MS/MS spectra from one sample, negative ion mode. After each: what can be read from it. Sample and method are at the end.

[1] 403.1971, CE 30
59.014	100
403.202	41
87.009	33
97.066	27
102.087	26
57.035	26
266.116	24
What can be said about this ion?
Composition C19H31O9-; not identified further. Estimated probability 1.00. Retention 305 s.
Peak formulas, by exact mass: 403.202 C19H31O9- (precursor); 266.116 C14H18O5-•; 97.066 C6H9O-; 87.009 C3H3O3-; 59.014 C2H3O2-; 57.035 C3H5O-

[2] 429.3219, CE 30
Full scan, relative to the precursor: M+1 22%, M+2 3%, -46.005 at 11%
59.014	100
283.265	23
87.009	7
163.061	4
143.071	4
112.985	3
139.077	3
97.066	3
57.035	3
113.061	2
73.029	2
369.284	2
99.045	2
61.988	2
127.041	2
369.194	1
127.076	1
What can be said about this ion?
Best ion formula, uncertain: C24H45O6-. Estimated probability 0.68. Retention 306 s.
Peak formulas, by exact mass: 283.265 C18H35O2- (C6H10O4 lost); 87.009 C3H3O3-; 59.014 C2H3O2-

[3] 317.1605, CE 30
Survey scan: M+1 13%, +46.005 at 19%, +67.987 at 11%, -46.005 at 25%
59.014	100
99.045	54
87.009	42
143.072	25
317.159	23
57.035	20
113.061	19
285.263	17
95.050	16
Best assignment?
Composition C15H25O7-; not identified further. Estimated probability 0.92. Retention 306 s.
Peak formulas, by exact mass: 317.159 C15H25O7- (precursor); 143.072 C7H11O3- (C8H14O4 lost); 113.061 C6H9O2-; 99.045 C5H7O2-; 95.050 C6H7O-; 87.009 C3H3O3-; 59.014 C2H3O2-; 57.035 C3H5O-

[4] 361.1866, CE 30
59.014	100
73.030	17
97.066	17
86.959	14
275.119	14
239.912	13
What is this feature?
Composition C17H29O8-; not identified further. Estimated probability 0.98. Retention 306 s.
Peak formulas, by exact mass: 97.066 C6H9O-; 73.030 C3H5O2-; 59.014 C2H3O2-

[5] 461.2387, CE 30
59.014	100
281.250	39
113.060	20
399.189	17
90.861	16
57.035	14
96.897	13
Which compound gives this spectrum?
Composition C22H37O10-; not identified further. Estimated probability 0.92. Retention 305 s.
Peak formulas, by exact mass: 113.060 C6H9O2-; 59.014 C2H3O2-; 57.035 C3H5O-

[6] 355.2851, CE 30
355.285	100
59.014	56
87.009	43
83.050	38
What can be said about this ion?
Composition C21H39O4-; not identified further. Estimated probability 0.99. Retention 305 s.
Peak formulas, by exact mass: 355.285 C21H39O4- (precursor); 87.009 C3H3O3-; 83.050 C5H7O-; 59.014 C2H3O2-

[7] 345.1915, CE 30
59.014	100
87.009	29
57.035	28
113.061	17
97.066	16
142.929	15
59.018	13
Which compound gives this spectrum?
Composition C17H29O7-; not identified further. Estimated probability 0.98. Retention 306 s.
Peak formulas, by exact mass: 113.061 C6H9O2-; 97.066 C6H9O-; 87.009 C3H3O3-; 59.014 C2H3O2-; 57.035 C3H5O-

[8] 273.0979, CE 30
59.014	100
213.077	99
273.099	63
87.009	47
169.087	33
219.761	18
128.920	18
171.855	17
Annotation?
Composition C12H17O7-; not identified further. Estimated probability 0.99. Retention 304 s.
Peak formulas, by exact mass: 273.099 C12H17O7- (precursor); 213.077 C10H13O5- (C2H4O2 lost); 169.087 C9H13O3- (C3H4O4 lost); 87.009 C3H3O3- (C9H14O4 lost); 59.014 C2H3O2-

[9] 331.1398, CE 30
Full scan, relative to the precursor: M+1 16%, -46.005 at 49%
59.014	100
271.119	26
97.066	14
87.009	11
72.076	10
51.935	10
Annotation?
Composition C15H23O8-; not identified further. Estimated probability 0.99. Retention 306 s.
Peak formulas, by exact mass: 271.119 C13H19O6- (C2H4O2 lost); 97.066 C6H9O-; 87.009 C3H3O3-; 59.014 C2H3O2-

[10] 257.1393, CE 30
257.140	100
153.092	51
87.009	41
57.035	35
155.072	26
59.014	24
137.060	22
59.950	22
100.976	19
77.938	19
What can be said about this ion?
Composition C13H21O5-; not identified further. Estimated probability 1.00. Retention 304 s.
Peak formulas, by exact mass: 257.140 C13H21O5- (precursor); 155.072 C8H11O3- (C5H10O2 lost); 153.092 C9H13O2- (C4H8O3 lost); 137.060 C8H9O2- (C5H12O3 lost); 87.009 C3H3O3- (C10H18O2 lost); 59.014 C2H3O2- (C11H18O3 lost); 57.035 C3H5O-

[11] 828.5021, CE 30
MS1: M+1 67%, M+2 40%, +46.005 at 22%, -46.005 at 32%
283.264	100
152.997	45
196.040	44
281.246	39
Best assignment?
Composition C43H75NO12P-; not identified further. Estimated probability 0.95. Retention 305 s.
Peak formulas, by exact mass: 283.264 C18H35O2-; 152.997 C3H6O5P-

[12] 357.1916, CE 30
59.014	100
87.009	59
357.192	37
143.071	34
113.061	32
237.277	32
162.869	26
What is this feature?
Composition C18H29O7-; not identified further. Estimated probability 0.99. Retention 304 s.
Peak formulas, by exact mass: 357.192 C18H29O7- (precursor); 143.071 C7H11O3-; 113.061 C6H9O2-; 87.009 C3H3O3-; 59.014 C2H3O2-

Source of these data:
Sample origin: Caenorhabditis elegans
Mass spectrometer: Thermo Orbitrap ID-X Tribrid
Preparation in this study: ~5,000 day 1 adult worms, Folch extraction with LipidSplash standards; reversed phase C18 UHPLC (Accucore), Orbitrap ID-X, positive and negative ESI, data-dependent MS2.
Sample: material: whole worms (day 1 adults); time: day 1 adult; medium: NGM plates with OP50, 51 mM NaCl; genotype: wild type; method: negative mode lipidomics, C18
Study: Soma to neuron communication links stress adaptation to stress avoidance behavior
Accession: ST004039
